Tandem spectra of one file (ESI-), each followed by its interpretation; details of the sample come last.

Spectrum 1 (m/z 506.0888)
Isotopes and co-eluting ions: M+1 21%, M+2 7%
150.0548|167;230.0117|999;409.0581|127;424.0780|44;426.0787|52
Unassigned. tR 104 s. CE 30.

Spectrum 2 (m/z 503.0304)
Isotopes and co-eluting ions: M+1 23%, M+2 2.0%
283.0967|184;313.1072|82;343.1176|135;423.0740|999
Likely formula C19H20O12S2 ([M-H]-, ion C19H19O12S2-). Confidence 0.98. tR 105 s. CE 30.
Annotated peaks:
- 313.1072 = C18H17O5- loss of CH2O7S2
- 423.0740 = C19H19O9S- loss of SO3
Candidates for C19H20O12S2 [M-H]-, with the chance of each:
- COc1cc(C2OCC3C(c4ccc(OS(=O)(=O)O)c(O)c4)OCC23)ccc1OS(=O)(=O)O (in silico) 0.07
- COc1cc(C2OCC3C(c4ccc(O)c(OS(=O)(=O)O)c4)OCC23)ccc1OS(=O)(=O)O (in silico) 0.06
- COc1cc(C2OCC3C(c4ccc(OS(=O)(=O)O)c(OS(=O)(=O)O)c4)OCC23)ccc1O (in silico) 0.03
- something else 0.84

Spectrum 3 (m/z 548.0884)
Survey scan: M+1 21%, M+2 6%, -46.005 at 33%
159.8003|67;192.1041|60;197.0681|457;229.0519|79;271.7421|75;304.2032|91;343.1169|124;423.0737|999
No confident match or formula. tR 106 s. CE 30.

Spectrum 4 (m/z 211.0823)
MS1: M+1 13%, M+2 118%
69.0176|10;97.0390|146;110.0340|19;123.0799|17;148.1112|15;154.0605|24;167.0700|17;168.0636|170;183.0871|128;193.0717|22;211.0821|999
Likely formula C8H12N4O3 ([M-H]-, ion C8H11N4O3-). Confidence 1.00. tR 111 s. CE 30.
Annotated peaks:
- 97.0390 = C4H5N2O- loss of C4H6N2O2
- 110.0340 = C4H4N3O- loss of C4H7NO2
- 154.0605 = C6H8N3O2- loss of C2H3NO
- 183.0871 = C7H11N4O2- loss of CO
- 193.0717 = C8H9N4O2- loss of H2O
- 211.0821 = C8H11N4O3- precursor
Candidates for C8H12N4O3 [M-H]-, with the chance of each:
- CN(C=O)c1c(N)n(C)c(=O)n(C)c1=O 0.30
- 8-hydroxy-1,3,7-trimethyl-8,9-dihydropurine-2,6-dione, CN1c2c(n(C)c(=O)n(C)c2=O)NC1O 0.04
- something else 0.66

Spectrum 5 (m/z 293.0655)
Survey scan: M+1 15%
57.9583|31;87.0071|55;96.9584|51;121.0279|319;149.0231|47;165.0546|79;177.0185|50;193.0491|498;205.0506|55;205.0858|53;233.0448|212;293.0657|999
Ion formula C14H13O7-; adduct and structure open. Confidence 0.96. tR 116 s. CE 30.
Annotated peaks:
- 87.0071 = C3H3O3-
- 121.0279 = C7H5O2- loss of C7H8O5
- 149.0231 = C8H5O3- loss of C6H8O4
- 165.0546 = C9H9O3- loss of C5H4O4
- 177.0185 = C9H5O4- loss of C5H8O3
- 193.0491 = C10H9O4- loss of C4H4O3
- 205.0858 = C12H13O3- loss of C2O4
- 233.0448 = C12H9O5- loss of C2H4O2
- 293.0657 = C14H13O7- precursor

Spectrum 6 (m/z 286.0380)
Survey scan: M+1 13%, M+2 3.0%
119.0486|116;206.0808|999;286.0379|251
Likely formula C11H13NO6S ([M-H]-, ion C11H12NO6S-). Confidence 0.89. tR 126 s. CE 30.
Annotated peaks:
- 119.0486 = C8H7O- loss of C3H5NO5S
- 206.0808 = C11H12NO3- loss of SO3
- 286.0379 = C11H12NO6S- precursor

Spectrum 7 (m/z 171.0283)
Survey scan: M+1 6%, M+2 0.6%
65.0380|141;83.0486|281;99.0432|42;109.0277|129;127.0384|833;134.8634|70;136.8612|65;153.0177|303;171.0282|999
Likely formula C7H8O5 ([M-H]-, ion C7H7O5-). Confidence 0.89. tR 128 s. CE 30.
Annotated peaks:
- 65.0380 = C5H5- loss of C2H2O5
- 83.0486 = C5H7O- loss of C2O4
- 99.0432 = C5H7O2- loss of C2O3
- 109.0277 = C6H5O2- loss of CH2O3
- 127.0384 = C6H7O3- loss of CO2
- 153.0177 = C7H5O4- loss of H2O
- 171.0282 = C7H7O5- precursor
Candidates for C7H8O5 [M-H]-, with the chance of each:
- 3,4,5-trihydroxycyclohexa-1,3-diene-1-carboxylic acid, O=C(O)C1=CC(O)=C(O)C(O)C1 0.07
- 3,4-dihydroxy-5-oxocyclohex-3-ene-1-carboxylic acid, O=C1CC(C(=O)O)CC(O)=C1O 0.07
- 3-dehydroshikimate, O=C(O)C1=CC(=O)C(O)C(O)C1 0.05
- something else 0.81

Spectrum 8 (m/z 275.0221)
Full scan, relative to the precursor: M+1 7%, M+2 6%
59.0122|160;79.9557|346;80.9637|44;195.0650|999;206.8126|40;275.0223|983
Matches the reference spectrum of Dihydro-ferulic acid sulfate. Formula C10H12O7S, ion [M-H]-, structure c1(CCC(=O)O)ccc(OS(=O)(=O)O)c(OC)c1. (Phenylpropanoic acids). tR 137 s. CE 30.
Annotated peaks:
- 59.0122 = C2H3O2- acetate or sugar cross-ring ion
- 80.9637 = HO3S- loss of C10H10O4
- 195.0650 = C10H11O4- loss of SO3
- 275.0223 = C10H11O7S- precursor

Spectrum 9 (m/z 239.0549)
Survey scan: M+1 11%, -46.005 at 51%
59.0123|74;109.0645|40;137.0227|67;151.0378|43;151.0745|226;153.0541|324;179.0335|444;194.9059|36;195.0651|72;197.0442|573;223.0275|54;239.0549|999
Ion formula C11H11O6-; adduct and structure open. Confidence 1.00. tR 155 s. CE 30.
Annotated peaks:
- 59.0123 = C2H3O2- loss of C9H8O4
- 109.0645 = C7H9O- loss of C4H2O5
- 137.0227 = C7H5O3- loss of C4H6O3
- 151.0378 = C8H7O3- loss of C3H4O3
- 151.0745 = C9H11O2- loss of C2O4
- 153.0541 = C8H9O3- loss of C3H2O3
- 179.0335 = C9H7O4- loss of C2H4O2
- 195.0651 = C10H11O4- loss of CO2
- 197.0442 = C9H9O5- loss of C2H2O
- 239.0549 = C11H11O6- precursor

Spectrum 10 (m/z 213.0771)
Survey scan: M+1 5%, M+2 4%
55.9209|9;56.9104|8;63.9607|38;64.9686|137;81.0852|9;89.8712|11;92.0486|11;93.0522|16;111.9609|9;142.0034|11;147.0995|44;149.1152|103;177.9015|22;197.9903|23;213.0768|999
No annotation. tR 156 s. CE 30.

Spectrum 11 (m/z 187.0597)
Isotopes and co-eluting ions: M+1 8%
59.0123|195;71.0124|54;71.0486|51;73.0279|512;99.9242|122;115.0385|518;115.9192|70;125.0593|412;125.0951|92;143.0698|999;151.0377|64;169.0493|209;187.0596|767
Likely formula C8H12O5 ([M-H]-, ion C8H11O5-). Confidence 0.91. tR 160 s. CE 30.
Annotated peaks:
- 59.0123 = C2H3O2- loss of C6H8O3
- 71.0124 = C3H3O2- loss of C5H8O3
- 71.0486 = C4H7O- loss of C4H4O4
- 73.0279 = C3H5O2- loss of C5H6O3
- 115.0385 = C5H7O3- loss of C3H4O2
- 125.0593 = C7H9O2- loss of CH2O3
- 143.0698 = C7H11O3- loss of CO2
- 151.0377 = C8H7O3- loss of 2 H2O
- 169.0493 = C8H9O4- loss of H2O
- 187.0596 = C8H11O5- precursor

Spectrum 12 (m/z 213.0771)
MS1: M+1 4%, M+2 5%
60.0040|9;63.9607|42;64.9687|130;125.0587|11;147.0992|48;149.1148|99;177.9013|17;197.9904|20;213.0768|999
Unassigned. tR 162 s. CE 30.

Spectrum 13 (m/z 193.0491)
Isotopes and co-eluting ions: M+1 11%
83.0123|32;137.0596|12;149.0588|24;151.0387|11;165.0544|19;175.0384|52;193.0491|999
Likely formula C10H10O4 ([M-H]-, ion C10H9O4-). Confidence 0.80. tR 166 s. CE 30.
Annotated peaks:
- 83.0123 = C4H3O2- loss of C6H6O2
- 137.0596 = C8H9O2- loss of C2O2
- 149.0588 = C9H9O2- loss of CO2
- 151.0387 = C8H7O3- loss of C2H2O
- 165.0544 = C9H9O3- loss of CO
- 175.0384 = C10H7O3- loss of H2O
- 193.0491 = C10H9O4- precursor

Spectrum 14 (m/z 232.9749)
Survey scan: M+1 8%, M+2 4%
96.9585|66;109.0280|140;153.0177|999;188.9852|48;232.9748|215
Likely formula C7H6O7S ([M-H]-, ion C7H5O7S-). Class: Organic sulfuric acids and derivatives. Confidence 0.98. tR 170 s. CE 30.
Annotated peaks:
- 96.9585 = HO4S- loss of C7H4O3
- 109.0280 = C6H5O2- loss of CO5S
- 153.0177 = C7H5O4- loss of SO3
- 188.9852 = C6H5O5S- loss of CO2
- 232.9748 = C7H5O7S- precursor
Candidates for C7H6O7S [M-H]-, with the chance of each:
- 3,5-Dihydroxybenzoic acid sulfate, O=C(O)c1cc(O)cc(OS(=O)(=O)O)c1 0.15
- something else 0.85

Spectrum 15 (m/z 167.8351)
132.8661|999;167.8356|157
Not annotated. tR 171 s. CE 30.

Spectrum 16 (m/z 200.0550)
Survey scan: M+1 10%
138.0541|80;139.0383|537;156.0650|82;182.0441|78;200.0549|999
Likely formula C8H11NO5 ([M-H]-, ion C8H10NO5-). Confidence 0.74. tR 176 s. CE 30.
Annotated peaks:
- 138.0541 = C7H8NO2- loss of CH2O3
- 139.0383 = C7H7O3- loss of CH3NO2
- 156.0650 = C7H10NO3- loss of CO2
- 182.0441 = C8H8NO4- loss of H2O
- 200.0549 = C8H10NO5- precursor

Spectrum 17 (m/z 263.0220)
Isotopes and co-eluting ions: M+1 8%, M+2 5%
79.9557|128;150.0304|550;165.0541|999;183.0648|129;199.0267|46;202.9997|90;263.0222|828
Likely formula C9H12O7S ([M-H]-, ion C9H11O7S-). Confidence 0.99. tR 176 s. CE 30.
Annotated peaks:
- 150.0304 = C8H6O3-•
- 165.0541 = C9H9O3- loss of H2O4S
- 183.0648 = C9H11O4- loss of SO3
- 202.9997 = C7H7O5S- loss of C2H4O2
- 263.0222 = C9H11O7S- precursor
Candidates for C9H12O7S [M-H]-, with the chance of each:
- COc1cc(C(O)CO)ccc1OS(=O)(=O)O 0.43
- 3-methoxy-4-hydroxyphenylglycol sulfate, COc1cc(C(CO)OS(=O)(=O)O)ccc1O 0.17
- something else 0.40

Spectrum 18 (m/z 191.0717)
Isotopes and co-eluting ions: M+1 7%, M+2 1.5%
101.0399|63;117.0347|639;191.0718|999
Unassigned. tR 177 s. CE 30.

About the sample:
Sample origin: Homo sapiens
Mass spectrometer: Thermo Q Exactive Plus Orbitrap
This injection: material: jejunum lumen supernatant; time: time point 16; method: HILIC, negative mode; factor: Time point 16
Title: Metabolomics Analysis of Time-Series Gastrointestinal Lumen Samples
